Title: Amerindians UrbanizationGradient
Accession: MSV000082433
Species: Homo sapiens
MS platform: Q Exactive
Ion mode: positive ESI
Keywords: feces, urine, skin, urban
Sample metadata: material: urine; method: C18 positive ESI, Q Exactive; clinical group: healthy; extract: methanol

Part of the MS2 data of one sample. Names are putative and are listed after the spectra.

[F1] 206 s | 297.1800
279.1587 ; intensité 1373
261.1468 ; intensité 1624
243.1382 ; intensité 1077
233.1540 ; intensité 901
215.1434 ; intensité 841
159.1170 ; intensité 764 = C12H15+
151.1119 ; intensité 1411 = C10H15O+
147.0765 ; intensité 1721 = C5H11N2O3+
133.1013 ; intensité 1324 = C10H13+
131.0857 ; intensité 667 = C10H11+
130.0500 ; intensité 10000 = C5H8NO3+
129.0658 ; intensité 1940 = C5H9N2O2+
119.0857 ; intensité 720 = C9H11+
109.1013 ; intensité 1288 = C8H13+
107.0856 ; intensité 863 = C8H11+
101.0711 ; intensité 676 = C4H9N2O+
95.0857 ; intensité 873 = C7H11+
93.0700 ; intensité 966 = C7H9+
84.0446 ; intensité 2374 = C4H6NO+
83.0606 ; intensité 801 = C4H7N2+
81.0701 ; intensité 1869 = C6H9+
67.0546 ; intensité 1219 = C5H7+
[F2] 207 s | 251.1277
251.1273 ; intensité 5864 = C14H19O4+ (precursor)
233.1175 ; intensité 10000 = C14H17O3+ (H2O lost)
215.1071 ; intensité 8296 = C14H15O2+ (2 H2O lost)
205.1224 ; intensité 7637 = C13H17O2+ (CH2O2 lost)
191.1068 ; intensité 7134 = C12H15O2+ (C2H4O2 lost)
189.1276 ; intensité 3711 = C13H17O+ (CH2O3 lost)
187.1119 ; intensité 9883 = C13H15O+ (CH2O2 + H2O lost)
173.0963 ; intensité 4441 = C12H13O+ (C2H6O3 lost)
169.1015 ; intensité 3821
159.1171 ; intensité 2471
149.0963 ; intensité 3206 = C10H13O+
149.0599 ; intensité 4180 = C9H9O2+
145.1013 ; intensité 4951 = C11H13+
135.0805 ; intensité 3538 = C9H11O+
131.0856 ; intensité 4326 = C10H11+
123.0441 ; intensité 5054 = C7H7O2+
121.0649 ; intensité 4419 = C8H9O+
107.0492 ; intensité 2141 = C7H7O+
95.0856 ; intensité 2441 = C7H11+
93.0700 ; intensité 2700 = C7H9+
81.0701 ; intensité 3203 = C6H9+
67.0546 ; intensité 2086 = C5H7+
[F3] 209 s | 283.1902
265.1799 ; intensité 4990 = C16H25O3+ (H2O lost)
247.1695 ; intensité 10000 = C16H23O2+ (2 H2O lost)
229.1590 ; intensité 2910 = C16H21O+ (3 H2O lost)
219.1745 ; intensité 2335
201.1640 ; intensité 2277 = C15H21+ (CH6O4 lost)
187.1482 ; intensité 1858
149.0963 ; intensité 2139 = C10H13O+
145.1013 ; intensité 2458 = C11H13+
133.1013 ; intensité 2260 = C10H13+
131.0856 ; intensité 2625 = C10H11+
121.1012 ; intensité 2483 = C9H13+
119.0856 ; intensité 2249 = C9H11+
109.1013 ; intensité 2161 = C8H13+
107.0856 ; intensité 3394 = C8H11+
105.0700 ; intensité 1953 = C8H9+
99.0805 ; intensité 1816
95.0856 ; intensité 3740 = C7H11+
93.0700 ; intensité 3618 = C7H9+
81.0701 ; intensité 3958 = C6H9+
79.0545 ; intensité 2185 = C6H7+
69.0703 ; intensité 2112 = C5H9+
67.0547 ; intensité 2250 = C5H7+
[F4] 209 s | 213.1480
213.1482 ; intensité 5928 = C12H21O3+ (precursor)
195.1381 ; intensité 4094 = C12H19O2+ (H2O lost)
153.1277 ; intensité 8022 = C10H17O+ (C2H4O2 lost)
149.1327 ; intensité 8530 = C11H17+ (CH2O2 + H2O lost)
135.1170 ; intensité 7905 = C10H15+ (C2H6O3 lost)
121.1013 ; intensité 4854 = C9H13+ (C3H8O3 lost)
113.0962 ; intensité 8213 = C7H13O+
107.0857 ; intensité 5649 = C8H11+
99.0806 ; intensité 3562 = C6H11O+
97.1013 ; intensité 4709 = C7H13+
97.0649 ; intensité 3420 = C6H9O+
95.0856 ; intensité 5303 = C7H11+
93.0700 ; intensité 10000 = C7H9+
90.0551 ; intensité 6929
85.1014 ; intensité 6885 = C6H13+
83.0858 ; intensité 3662 = C6H11+
81.0701 ; intensité 8809 = C6H9+
79.0545 ; intensité 4595 = C6H7+
76.0396 ; intensité 6860
69.0703 ; intensité 9023 = C5H9+
67.0547 ; intensité 5942 = C5H7+
55.0548 ; intensité 4543 = C4H7+
[F5] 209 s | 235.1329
235.1331 ; intensité 8267 = C14H19O3+ (precursor)
217.1228 ; intensité 10000 = C14H17O2+ (H2O lost)
199.1119 ; intensité 2925 = C14H15O+ (2 H2O lost)
189.1638 ; intensité 1992
189.1276 ; intensité 4880 = C13H17O+ (CH2O2 lost)
175.1120 ; intensité 3032
171.1171 ; intensité 7485 = C13H15+ (CH2O2 + H2O lost)
157.1015 ; intensité 2053 = C12H13+ (C2H6O3 lost)
147.1170 ; intensité 4341 = C11H15+ (C3H4O3 lost)
135.1169 ; intensité 1792
133.1013 ; intensité 2642 = C10H13+
133.0649 ; intensité 2698 = C9H9O+
129.0700 ; intensité 1968 = C10H9+
121.0649 ; intensité 1947 = C8H9O+
119.0857 ; intensité 2517 = C9H11+
107.0856 ; intensité 2783 = C8H11+
105.0700 ; intensité 2961 = C8H9+
95.0857 ; intensité 2314 = C7H11+
93.0700 ; intensité 4407 = C7H9+
91.0544 ; intensité 2595 = C7H7+
81.0702 ; intensité 2532 = C6H9+
79.0545 ; intensité 3037 = C6H7+
[F6] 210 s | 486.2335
293.1748 ; intensité 1520 = C17H25O4+
277.0705 ; intensité 586
276.1676 ; intensité 537
275.1642 ; intensité 8647 = C17H23O3+
257.1538 ; intensité 3381 = C17H21O2+
247.1695 ; intensité 1361 = C16H23O2+
233.0812 ; intensité 458 = C13H13O4+
203.0704 ; intensité 482 = C12H11O3+
201.0911 ; intensité 540 = C13H13O2+
191.1069 ; intensité 560 = C12H15O2+
189.0911 ; intensité 1281 = C12H13O2+
178.0946 ; intensité 379
177.0912 ; intensité 10000 = C11H13O2+
163.0756 ; intensité 1440 = C10H11O2+
161.0600 ; intensité 1152 = C10H9O2+
159.0291 ; intensité 370
149.0599 ; intensité 835 = C9H9O2+
141.0184 ; intensité 2169 = C6H5O4+
139.1118 ; intensité 396
137.0599 ; intensité 2908 = C8H9O2+
113.0233 ; intensité 363
85.0286 ; intensité 795 = C4H5O2+
[F7] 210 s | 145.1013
145.1014 ; intensité 10000 = C11H13+ (precursor)
143.0858 ; intensité 460
130.0779 ; intensité 1107 = C10H10+•
129.0703 ; intensité 132 = C10H9+ (CH4 lost)
128.0497 ; intensité 292
122.0193 ; intensité 930
121.9663 ; intensité 1481
118.0734 ; intensité 132
118.0652 ; intensité 559
117.0700 ; intensité 3296 = C9H9+ (C2H4 lost)
116.0625 ; intensité 122
115.0544 ; intensité 262 = C9H7+ (C2H6 lost)
105.0700 ; intensité 1388 = C8H9+ (C3H4 lost)
103.0542 ; intensité 142 = C8H7+ (C3H6 lost)
91.0544 ; intensité 1125 = C7H7+ (C4H6 lost)
90.0198 ; intensité 143
81.0701 ; intensité 190 = C6H9+ (C5H4 lost)
81.0145 ; intensité 191
79.0546 ; intensité 248 = C6H7+ (C5H6 lost)
67.0547 ; intensité 462 = C5H7+ (C6H6 lost)
62.9296 ; intensité 214
55.0548 ; intensité 95
[F8] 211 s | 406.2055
213.1487 ; intensité 3101
195.1382 ; intensité 9185 = C12H19O2+
177.1276 ; intensité 3521 = C12H17O+
159.1171 ; intensité 925 = C12H15+
153.1277 ; intensité 9136 = C10H17O+
149.1327 ; intensité 1654 = C11H17+
143.0704 ; intensité 1544
139.0756 ; intensité 1194 = C8H11O2+
135.1170 ; intensité 10000 = C10H15+
133.1013 ; intensité 1107 = C10H13+
129.0547 ; intensité 637
125.0599 ; intensité 1531 = C7H9O2+
121.0649 ; intensité 842 = C8H9O+
109.1013 ; intensité 945
107.0856 ; intensité 1111 = C8H11+
95.0857 ; intensité 1444 = C7H11+
93.0700 ; intensité 1810 = C7H9+
85.0286 ; intensité 690 = C4H5O2+
81.0701 ; intensité 1271 = C6H9+
79.0545 ; intensité 880 = C6H7+
71.0495 ; intensité 683 = C4H7O+
69.0703 ; intensité 850 = C5H9+

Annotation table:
F1 (297.1800): C15H25N2O4+; most likely C15H24N2O4 as [M+H]+. No structure assigned. Likely class: Carboxylic acids and derivatives. Estimated probability 0.84.
F2 (251.1277): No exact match. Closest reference: Dihydroartemisinin, CC1CCC2C(C)C(O)OC3OC4(C)CCC1C32OO4 ([M+H-2H2O]+ 249.1485), shifted by +1.9793 (+O -CH2). Ion formula C14H19O4+. Treat the relationship as a lead only.
F3 (283.1902): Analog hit: FA 18:2;O3 | [M+H-H2O]+ | delta -28.0313 | -C2H4. Ion formula C16H27O4+. The formula is firmer than the structure.
F4 (213.1480): Composition C12H21O3+; not identified further. Estimated probability 1.00.
F5 (235.1329): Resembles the [M+H-H2O]+ spectrum of Prostaglandin A1 (CCCCCC(O)C=CC1C=CC(=O)C1CCCCCCC(=O)O, m/z 319.2268); the precursor differs by -C6H12. Ion formula C14H19O3+. The link is tentative.
F6 (486.2335): C23H36NO10+; most likely C23H32O10 as [M+NH4]+. No structure assigned. Estimated probability 0.98.
F7 (145.1013): Composition C11H13+; not identified further. Estimated probability 1.00.
F8 (406.2055): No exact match. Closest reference: 2-[2-[(Z)-pent-2-enyl]-3-[3,4,5-trihydroxy-6-(hydroxymethyl)oxan-2-yl]oxycyclopentyl]acetic acid, CCC=CCC1C(CC(=O)O)CCC1OC1OC(CO)C(O)C(O)C1O ([M+NH4]+ 392.2279), shifted by +13.9793 (+O -H2). Formula C18H28O9, [M+NH4]+. The scaffold is a hypothesis.
